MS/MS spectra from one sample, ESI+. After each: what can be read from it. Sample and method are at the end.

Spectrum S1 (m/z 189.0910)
67.054 2
79.054 2
91.054 21 C7H7+ (C5H6O2 lost)
105.070 10 C8H9+ (C4H4O2 lost)
117.070 10 C9H9+ (C3H4O2 lost)
119.086 3
128.062 7
129.070 2
133.065 9 C9H9O+ (C3H4O lost)
133.101 16 C10H13+ (C2O2 lost)
143.085 40 C11H11+ (CH2O2 lost)
145.101 2
147.080 11 C10H11O+ (C2H2O lost)
161.096 100 C11H13O+ (CO lost)
162.055 16
162.099 5
171.080 8 C12H11O+ (H2O lost)
189.091 70 precursor
Ion formula C12H13O2+; adduct and structure open. Estimated probability 1.00. RT = 2.7 min

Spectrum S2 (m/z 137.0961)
55.018 1
67.055 7 C5H7+ (C4H6O lost)
79.054 2 C6H7+ (C3H6O lost)
81.070 2 C6H9+ (C3H4O lost)
91.054 20 C7H7+ (C2H6O lost)
92.057 1
93.070 8 C7H9+ (C2H4O lost)
94.073 1
95.049 4 C6H7O+ (C3H6 lost)
95.085 5 C7H11+ (C2H2O lost)
96.044 1
109.065 2 C7H9O+ (C2H4 lost)
109.101 5 C8H13+ (CO lost)
114.971 2
117.070 1
119.085 19 C9H11+ (H2O lost)
120.089 1
137.096 100 precursor
Ion formula C9H13O+; adduct and structure open. Estimated probability 1.00. RT = 2.7 min

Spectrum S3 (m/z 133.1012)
55.055 4
67.055 9 C5H7+ (C5H6 lost)
79.054 9 C6H7+ (C4H6 lost)
86.097 6
91.054 100 C7H7+ (C3H6 lost)
92.058 6
105.070 90 C8H9+ (C2H4 lost)
106.073 5
131.086 7
133.101 97 precursor
Ion formula C10H13+; adduct and structure open. Estimated probability 1.00. Possibly an in-source product of S1. RT = 2.7 min

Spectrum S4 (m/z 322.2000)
55.055 14 C4H7+
83.049 4 C5H7O+
84.014 2
86.096 2 C5H12N+
101.060 16 C5H9O2+
201.938 2
204.138 28 C13H18NO+
216.795 2
222.149 19 C13H20NO2+
223.144 4
322.201 100 precursor
Ion formula C18H28NO4+; adduct and structure open. Estimated probability 1.00. RT = 2.8 min

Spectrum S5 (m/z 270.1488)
55.055 5 C4H7+
60.961 3
61.056 4
75.875 3
83.049 4 C5H7O+
101.060 17 C5H9O2+
170.096 56 C12H12N+
171.101 4
188.070 5 C11H10NO2+ (C6H10 lost)
204.102 16 C12H14NO2+ (C5H6 lost)
263.200 3
270.149 100 precursor
C17H20NO2+; most likely C17H20NO2 as [M]+. No structure assigned. Estimated probability 0.76. RT = 2.8 min.
Possible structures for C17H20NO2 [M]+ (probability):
  O=C(O)CCCC[n+]1ccc(Cc2ccccc2)cc1 (in silico) (0.09)
  O=C(O)CCCC[n+]1cccc(Cc2ccccc2)c1 (in silico) (0.08)
  other (0.83)

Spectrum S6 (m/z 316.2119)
84.081 30 C5H10N+
100.076 2
101.060 6 C5H9O2+
112.076 31 C6H10NO+
130.086 100 C6H12NO2+
316.212 37 precursor
C16H30NO5+; most likely C16H29NO5 as [M+H]+. No structure assigned. Estimated probability 0.73. RT = 2.8 min

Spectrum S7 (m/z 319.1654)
59.949 2
81.892 3
86.096 5 C5H12N+
154.087 3 C8H12NO2+
156.081 12 C11H10N+
159.092 3 C10H11N2+
188.072 4
205.099 4
273.160 11 C16H21N2O2+ (CH2O2 lost)
319.165 100 precursor
C17H23N2O4+; most likely C17H22N2O4 as [M+H]+. No structure assigned. Estimated probability 0.74. RT = 2.9 min

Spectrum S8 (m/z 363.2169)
85.065 100 C5H9O+
145.101 50 C11H13+
183.117 13 C14H15+
197.132 11 C15H17+
199.148 54 C15H19+
201.163 34 C15H21+
237.163 12 C18H21+
239.179 36 C18H23+
263.179 25 C20H23+
267.174 13 C19H23O+ (C2H8O4 lost)
281.189 55 C20H25O+ (CH6O4 lost)
285.186 11
299.199 50
309.185 37 C21H25O2+ (3 H2O lost)
317.211 90 C20H29O3+ (CH2O2 lost)
327.195 58 C21H27O3+ (2 H2O lost)
345.205 87 C21H29O4+ (H2O lost)
363.218 59 precursor
C21H31O5+; most likely C21H30O5 as [M+H]+. No structure assigned. Estimated probability 0.91. RT = 2.9 min.
Possible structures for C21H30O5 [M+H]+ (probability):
  5beta-Dihydroaldosterone, CC12CCC(=O)CC1CCC1C2C(O)CC2(C=O)C(C(=O)CO)CCC12 (0.10)
  CC(=O)C1CCC2C3CCC4CC(=O)CCC4(C)C3C(O)CC12C(=O)O (0.05)
  other (0.85)

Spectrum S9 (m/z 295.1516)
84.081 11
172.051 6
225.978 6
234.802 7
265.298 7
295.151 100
Unknown. RT = 2.9 min

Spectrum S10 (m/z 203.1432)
105.070 2
119.086 55 C9H11+ (C5H8O lost)
120.089 2
133.065 6 C9H9O+ (C5H10 lost)
133.101 3
145.101 3
157.101 4 C12H13+ (C2H6O lost)
159.117 100 C12H15+ (C2H4O lost)
160.120 7
175.148 2
185.132 5 C14H17+ (H2O lost)
203.143 33 precursor
Ion formula C14H19O+; adduct and structure open. Possibly formed in the source. Estimated probability 0.99. RT = 2.9 min

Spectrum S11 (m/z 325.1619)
263.162 100 C14H24NaO3+ (CH2O3 lost)
264.164 10
307.151 27 C15H24NaO5+ (H2O lost)
325.162 26 precursor
C15H26NaO6+; most likely C15H26O6 as [M+Na]+. No structure assigned. Estimated probability 0.99. RT = 2.9 min

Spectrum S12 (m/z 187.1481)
57.070 10 C4H9+
88.022 9
91.054 2
105.070 11 C8H9+ (C6H10 lost)
119.086 3
131.086 61 C10H11+ (C4H8 lost)
143.025 2
145.101 94 C11H13+ (C3H6 lost)
146.060 3
146.105 2
152.031 3
159.117 6 C12H15+ (C2H4 lost)
187.148 100 precursor
Ion formula C14H19+; adduct and structure open. Estimated probability 1.00. RT = 3.0 min

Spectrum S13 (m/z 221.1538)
71.049 6 C4H7O+
81.070 6 C6H9+
93.070 17 C7H9+
95.085 16 C7H11+
105.070 21 C8H9+
107.086 20 C8H11+
119.086 33 C9H11+
121.101 30 C9H13+
133.064 4 C9H9O+ (C5H12O lost)
133.101 18 C10H13+ (C4H8O2 lost)
147.117 9 C11H15+ (C3H6O2 lost)
159.117 18 C12H15+ (C2H6O2 lost)
161.132 100 C12H17+ (C2H4O2 lost)
162.136 5
175.148 28 C13H19+ (CH2O2 lost)
185.132 8 C14H17+ (2 H2O lost)
203.143 26 C14H19O+ (H2O lost)
221.153 41 precursor
C14H21O2+; most likely C14H20O2 as [M+H]+. No structure assigned. Estimated probability 0.84. RT = 3.0 min

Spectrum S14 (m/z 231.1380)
70.065 9
72.081 8
80.013 5
143.086 8 C11H11+ (C4H8O2 lost)
157.101 11 C12H13+ (C3H6O2 lost)
161.132 11 C12H17+ (C3H2O2 lost)
171.116 9 C13H15+ (C2H4O2 lost)
185.132 63 C14H17+ (CH2O2 lost)
187.960 7
189.127 49 C13H17O+ (C2H2O lost)
199.956 6
203.142 7
231.138 100 precursor
Formula only (level 4): ion C15H19O2+; adduct uncertain. RT = 3.0 min

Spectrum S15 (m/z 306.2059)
54.062 1
55.055 4 C4H7+
69.084 2
76.931 2
83.049 2 C5H7O+
101.060 11 C5H9O2+
120.080 2 C8H10N+
137.083 2
164.070 2 C9H10NO2+
206.153 27 C13H20NO+
207.159 2
210.964 2
220.133 8 C13H18NO2+ (C5H10O lost)
222.113 4 C12H16NO3+ (C6H12 lost)
298.842 2
306.206 100 precursor
Ion formula C18H28NO3+; adduct and structure open. Estimated probability 0.97. RT = 3.0 min

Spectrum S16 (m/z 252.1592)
61.067 4
133.065 6 C9H9O+
157.071 5
206.154 93 C13H20NO+ (CH2O2 lost)
234.149 63 C14H20NO2+ (H2O lost)
252.159 100 precursor
C14H22NO3+; most likely C14H21NO3 as [M+H]+. No structure assigned. Estimated probability 0.93. RT = 3.0 min.
Possible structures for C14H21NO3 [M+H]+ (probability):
  CC(C)CC(NCCc1ccc(O)cc1)C(=O)O (0.10)
  8-(5-hydroxy-6-methyl-2-pyridinyl)octanoic acid, Cc1nc(CCCCCCCC(=O)O)ccc1O (0.06)
  2-[(2-hydroxy-2-phenylethyl)amino]-4-methylpentanoic acid, CC(C)CC(NCC(O)c1ccccc1)C(=O)O (0.05)
  other (0.79)

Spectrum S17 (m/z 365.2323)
81.070 15 C6H9+
107.085 7 C8H11+
133.101 14 C10H13+
145.101 8 C11H13+
155.086 15 C12H11+
157.101 13 C12H13+
159.117 14 C12H15+
183.117 7 C14H15+
203.106 7
239.179 19 C18H23+
251.179 15 C19H23+
265.195 7 C20H25+
283.206 21 C20H27O+ (CH6O4 lost)
293.190 15 C21H25O+ (H8O4 lost)
311.200 100 C21H27O2+ (3 H2O lost)
329.211 29 C21H29O3+ (2 H2O lost)
347.222 32 C21H31O4+ (H2O lost)
365.233 36 precursor
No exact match. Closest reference: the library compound, CC(CCC(=O)O)C1CCC2C3C(=O)C(O)C4CC(O)CCC4(C)C3CCC12C ([M+H]+ 407.2792), shifted by -42.0470 (-C3H6). Ion C21H33O5+, neutral C21H32O5. The scaffold is a hypothesis. RT = 3.1 min

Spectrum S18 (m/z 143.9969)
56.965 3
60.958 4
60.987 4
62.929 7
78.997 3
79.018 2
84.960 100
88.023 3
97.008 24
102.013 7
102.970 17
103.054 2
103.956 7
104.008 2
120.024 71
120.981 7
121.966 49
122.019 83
Not annotated. RT = 3.1 min

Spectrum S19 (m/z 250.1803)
51.009 3
55.055 5 C4H7+
62.912 3
83.049 5 C5H7O+
90.088 3
101.060 20 C5H9O2+
107.049 5 C7H7O+
124.108 4
150.128 52 C10H16N+
156.899 4
250.180 100 precursor
Ion formula C15H24NO2+; adduct and structure open. Estimated probability 1.00. RT = 3.1 min

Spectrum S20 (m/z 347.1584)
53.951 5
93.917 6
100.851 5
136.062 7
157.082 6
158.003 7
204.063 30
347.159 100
No confident match or formula. RT = 3.1 min

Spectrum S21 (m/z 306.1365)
87.026 26 C4H7S+
95.085 41 C7H11+
100.022 7 C4H6NS+
146.027 55 C5H8NO2S+
153.073 8 C9H13S+
158.027 14 C6H8NO2S+
164.070 4 C9H10NO2+
166.086 19 C9H12NO2+
172.043 26 C7H10NO2S+
180.102 17 C10H14NO2+
182.100 9 C10H16NS+
201.094 96 C10H17O2S+
228.105 52 C11H18NO2S+ (C2H6O3 lost)
242.120 35
260.131 8 C12H22NO3S+ (CH2O2 lost)
270.115 6 C13H20NO3S+ (2 H2O lost)
288.126 79 C13H22NO4S+ (H2O lost)
306.136 100 precursor
C13H24NO5S+; most likely C13H23NO5S as [M+H]+. No structure assigned. Estimated probability 0.99. RT = 3.1 min

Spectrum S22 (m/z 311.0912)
107.049 9 C7H7O+
145.065 3
210.068 3
211.076 13 C14H11O2+
219.080 3
231.080 5 C17H11O+ (CH4O4 lost)
237.092 6 C16H13O2+ (C2H2O3 lost)
247.075 100 C17H11O2+ (CH2O2 + H2O lost)
248.078 11
249.089 3
265.085 17 C17H13O3+ (CH2O2 lost)
293.081 3
311.091 88 precursor
C18H15O5+; most likely C18H14O5 as [M+H]+. No structure assigned. Estimated probability 0.97. RT = 3.2 min

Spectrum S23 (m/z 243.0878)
162.922 1
172.087 20 C10H10N3+ (C2HNO2 lost)
174.102 1
190.097 1
198.067 1 C11H8N3O+ (CH3NO lost)
200.081 5 C11H10N3O+ (HNCO lost)
216.077 17 C11H10N3O2+ (HCN lost)
217.079 1
218.091 1
243.087 100 precursor
lumichrome, C12H10N4O2, [M+H]+, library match (level 2). SMILES Cc1cc2nc3nc(O)nc(O)c3nc2cc1C No standard was run, so an isomer is possible. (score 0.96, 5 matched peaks). RT = 3.2 min

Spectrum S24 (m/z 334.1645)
53.921 4
74.058 4
107.049 37 C7H7O+
119.863 4
125.972 5
133.065 45 C9H9O+
137.851 6
187.076 26 C12H11O2+
205.085 9 C12H13O3+
263.107 5 C18H15O2+ (H9NO3 lost)
281.117 100 C18H17O3+ (2 H2O + NH3 lost)
282.120 11
C18H24NO5+; most likely C18H20O5 as [M+NH4]+. No structure assigned. Estimated probability 0.95. RT = 3.2 min

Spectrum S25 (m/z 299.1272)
105.070 3
107.049 95 C7H7O+ (*Cc1cccc(O)c1)
131.049 3
133.065 41 C9H9O+
145.065 20 C10H9O+
149.059 8 C9H9O2+
161.059 23 C10H9O2+
175.076 3
179.070 9 C10H11O3+
187.075 31 C12H11O2+
205.086 4 C12H13O3+ (C6H6O lost)
235.113 8 C17H15O+ (CH2O2 + H2O lost)
239.107 13 C16H15O2+ (C2H4O2 lost)
263.107 89 C18H15O2+ (2 H2O lost)
264.109 4
281.117 100 C18H17O3+ (H2O lost)
282.120 12
299.130 14 precursor
Neutral formula C18H18O4 ([M+H]+); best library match Enterolactone, SMILES O=C1OCC(Cc2cccc(O)c2)C1Cc1cccc(O)c1. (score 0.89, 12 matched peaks). RT = 3.3 min

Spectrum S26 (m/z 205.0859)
145.065 100 C10H9O+ (C2H4O2 lost)
146.068 4
159.080 19 C11H11O+ (CH2O2 lost)
187.075 27 C12H11O2+ (H2O lost)
205.086 31 precursor
Ion formula C12H13O3+; adduct and structure open. Estimated probability 1.00. RT = 3.3 min

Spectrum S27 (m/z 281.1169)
107.049 81 C7H7O+
108.052 3
133.065 24 C9H9O+
145.065 15 C10H9O+
159.081 3 C11H11O+
161.060 17 C10H9O2+
175.075 2
187.075 32 C12H11O2+ (C6H6O lost)
188.079 2
221.096 3
235.112 4 C17H15O+ (CH2O2 lost)
239.107 8 C16H15O2+ (C2H2O lost)
245.096 2
263.106 33 C18H15O2+ (H2O lost)
264.109 3
281.117 100 precursor
Ion formula C18H17O3+; adduct and structure open. Estimated probability 1.00. RT = 3.3 min

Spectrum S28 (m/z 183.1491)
57.071 9 C4H9+
72.081 100 C4H10N+
72.938 2
73.084 2
113.964 3
118.968 8
136.076 33
137.079 11
138.092 10 C8H12NO+ (C2H7N lost)
156.139 6 C9H18NO+ (HCN lost)
164.071 24
165.074 9
166.087 8
Ion formula C10H19N2O+; adduct and structure open. Estimated probability 0.98. RT = 3.3 min

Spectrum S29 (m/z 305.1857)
95.086 4 C7H11+
108.081 6 C7H10N+
124.075 6 C7H10NO+
138.091 13 C8H12NO+
166.086 17 C9H12NO2+
168.102 5 C9H14NO2+
180.102 100 C10H14NO2+
181.105 6
245.164 11 C15H21N2O+ (C2H4O2 lost)
305.185 5 precursor
Ion formula C17H25N2O3+; adduct and structure open. Estimated probability 0.98. RT = 3.4 min

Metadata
Organism or sample type: Rattus
Mass spectrometer: Q Exactive
Study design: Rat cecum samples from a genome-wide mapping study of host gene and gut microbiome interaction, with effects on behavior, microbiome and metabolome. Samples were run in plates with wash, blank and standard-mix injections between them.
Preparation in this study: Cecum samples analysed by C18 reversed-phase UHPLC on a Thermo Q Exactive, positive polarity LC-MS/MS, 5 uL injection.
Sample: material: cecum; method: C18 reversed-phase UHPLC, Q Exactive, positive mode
Data set: SEED - Rat Cecum
Tags: SEED, CMI, rat, cecum
MassIVE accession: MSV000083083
